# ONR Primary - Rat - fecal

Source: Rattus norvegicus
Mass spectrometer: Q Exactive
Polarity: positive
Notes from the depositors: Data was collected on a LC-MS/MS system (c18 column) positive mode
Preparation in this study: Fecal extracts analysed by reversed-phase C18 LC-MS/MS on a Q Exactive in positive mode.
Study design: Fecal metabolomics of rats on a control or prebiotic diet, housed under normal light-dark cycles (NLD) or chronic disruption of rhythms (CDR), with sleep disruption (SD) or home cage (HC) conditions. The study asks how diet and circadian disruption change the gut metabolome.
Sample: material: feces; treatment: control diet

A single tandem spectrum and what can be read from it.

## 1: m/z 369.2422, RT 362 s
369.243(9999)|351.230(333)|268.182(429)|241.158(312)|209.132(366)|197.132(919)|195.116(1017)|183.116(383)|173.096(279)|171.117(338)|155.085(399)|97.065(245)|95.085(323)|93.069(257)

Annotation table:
1 (369.2422): The ion is C24H33O3+.
Peaks: 93.069 C7H9+ | 95.085 C7H11+ | 97.065 C6H9O+ | 155.085 C12H11+ | 171.117 C13H15+ (loss of C11H18O3) | 173.096 C12H13O+ (loss of C12H20O2) | 183.116 C14H15+ (loss of C10H18O3) | 195.116 C15H15+ (loss of C9H18O3) | 197.132 C15H17+ (loss of C9H16O3) | 209.132 C16H17+ (loss of C8H16O3) | 241.158 C17H21O+ (loss of C7H12O2) | 268.182 C19H24O+• | 369.243 C24H33O3+ precursor
